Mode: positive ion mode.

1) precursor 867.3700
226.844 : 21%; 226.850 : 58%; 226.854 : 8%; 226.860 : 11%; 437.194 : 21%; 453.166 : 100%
Unknown. CE 30.

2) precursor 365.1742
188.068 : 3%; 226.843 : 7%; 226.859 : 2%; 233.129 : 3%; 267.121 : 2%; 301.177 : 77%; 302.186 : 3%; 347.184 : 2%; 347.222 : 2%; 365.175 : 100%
Unassigned. CE 30.

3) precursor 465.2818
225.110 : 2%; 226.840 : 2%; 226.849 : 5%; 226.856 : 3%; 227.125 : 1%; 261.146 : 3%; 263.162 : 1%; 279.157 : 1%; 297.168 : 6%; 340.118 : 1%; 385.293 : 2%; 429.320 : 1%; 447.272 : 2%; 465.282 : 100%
Not annotated. CE 30.

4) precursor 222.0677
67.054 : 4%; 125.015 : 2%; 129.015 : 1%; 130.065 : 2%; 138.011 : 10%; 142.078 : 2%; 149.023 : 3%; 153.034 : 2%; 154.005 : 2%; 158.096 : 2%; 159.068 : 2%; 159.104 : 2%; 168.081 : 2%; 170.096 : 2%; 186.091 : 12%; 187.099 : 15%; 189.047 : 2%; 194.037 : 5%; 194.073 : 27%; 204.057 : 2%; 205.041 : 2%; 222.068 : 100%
Fragment formulas: 194.073 C11H13ClN+, 186.091 C12H12NO+. The ion is C12H13ClNO+. CE 30.

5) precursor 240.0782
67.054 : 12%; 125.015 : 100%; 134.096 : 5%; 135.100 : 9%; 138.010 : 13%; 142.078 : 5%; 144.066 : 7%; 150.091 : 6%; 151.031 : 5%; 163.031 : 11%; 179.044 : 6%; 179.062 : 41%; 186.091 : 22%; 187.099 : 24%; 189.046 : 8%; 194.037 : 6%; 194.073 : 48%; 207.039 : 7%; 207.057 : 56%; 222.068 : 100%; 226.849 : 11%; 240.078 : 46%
Main product ions: 222.068 C12H13ClNO+, 194.073 C11H13ClN+, 179.062 C11H12Cl+, 125.015 C7H6Cl+. Likely formula C12H14ClNO2 ([M+H]+, ion C12H15ClNO2+). Class: Benzene and substituted derivatives. CE 30.
Candidates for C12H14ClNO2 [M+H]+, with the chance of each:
O=C1CCCCC1(NO)c1ccccc1Cl (in silico), p=0.15
other, p=0.85

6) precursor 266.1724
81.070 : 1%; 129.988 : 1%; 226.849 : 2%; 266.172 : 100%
No confident match or formula. CE 30.

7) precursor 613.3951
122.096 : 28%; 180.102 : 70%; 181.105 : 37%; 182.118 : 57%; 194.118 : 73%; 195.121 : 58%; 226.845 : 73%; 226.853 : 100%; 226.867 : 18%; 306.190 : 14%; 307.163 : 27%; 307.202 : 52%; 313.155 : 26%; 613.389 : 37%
No confident match or formula. CE 30.

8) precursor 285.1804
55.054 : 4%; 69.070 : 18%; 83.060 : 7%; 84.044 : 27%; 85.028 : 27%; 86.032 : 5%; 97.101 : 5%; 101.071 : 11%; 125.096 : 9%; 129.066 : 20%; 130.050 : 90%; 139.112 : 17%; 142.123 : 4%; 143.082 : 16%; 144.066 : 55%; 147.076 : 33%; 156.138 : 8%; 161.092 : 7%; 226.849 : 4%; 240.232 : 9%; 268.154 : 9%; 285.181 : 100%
Main product ions: 147.076 C5H11N2O3+, 144.066 C6H10NO3+, 130.050 C5H8NO3+. The ion is C14H25N2O4+. Class: Carboxylic acids and derivatives. CE 30.

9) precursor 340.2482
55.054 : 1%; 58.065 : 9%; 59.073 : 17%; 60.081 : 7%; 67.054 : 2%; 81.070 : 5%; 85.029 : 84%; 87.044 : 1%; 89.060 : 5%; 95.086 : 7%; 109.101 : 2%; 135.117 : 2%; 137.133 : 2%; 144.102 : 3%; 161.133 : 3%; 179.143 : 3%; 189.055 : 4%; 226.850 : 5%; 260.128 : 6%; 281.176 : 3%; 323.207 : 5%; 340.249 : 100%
Peaks explained: 95.086 C7H11+, 85.029 C4H5O2+, 60.081 C3H10N+, 58.065 C3H8N+. CAR 12:2, C19H33NO4, [M+H]+; acylcarnitine by its class-specific fragments. CE 30.

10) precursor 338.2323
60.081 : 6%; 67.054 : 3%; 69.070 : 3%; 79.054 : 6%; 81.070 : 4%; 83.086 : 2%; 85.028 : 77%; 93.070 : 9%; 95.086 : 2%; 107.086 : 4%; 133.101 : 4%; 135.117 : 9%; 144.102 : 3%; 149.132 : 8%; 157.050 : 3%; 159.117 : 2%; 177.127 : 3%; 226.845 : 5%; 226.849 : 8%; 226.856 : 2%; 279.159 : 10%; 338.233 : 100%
Assigned ions: 279.159 C16H23O4+, 85.028 C4H5O2+. [M+H]+ of CAR 12:3, C19H31NO4 (rule-based lipid annotation). CE 30.

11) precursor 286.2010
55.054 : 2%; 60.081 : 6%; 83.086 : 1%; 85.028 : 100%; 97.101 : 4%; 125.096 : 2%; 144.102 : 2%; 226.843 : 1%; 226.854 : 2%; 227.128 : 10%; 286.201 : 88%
Main product ions: 227.128 C12H19O4+, 85.028 C4H5O2+. The ion is C15H28NO4+. Class: Fatty Acyls. CE 30.

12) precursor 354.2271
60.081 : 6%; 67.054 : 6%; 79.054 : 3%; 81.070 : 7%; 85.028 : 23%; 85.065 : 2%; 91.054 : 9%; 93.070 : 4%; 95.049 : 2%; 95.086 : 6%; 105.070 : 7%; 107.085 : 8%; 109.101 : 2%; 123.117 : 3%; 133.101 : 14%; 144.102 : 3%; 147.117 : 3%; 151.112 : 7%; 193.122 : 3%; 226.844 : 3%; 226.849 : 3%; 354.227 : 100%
Fragments: 151.112 C10H15O+, 133.101 C10H13+, 107.085 C8H11+, 91.054 C7H7+, 85.028 C4H5O2+, 81.070 C6H9+. acylcarnitine; CAR 12:3;O; C19H31NO5; [M+H]+. CE 30.
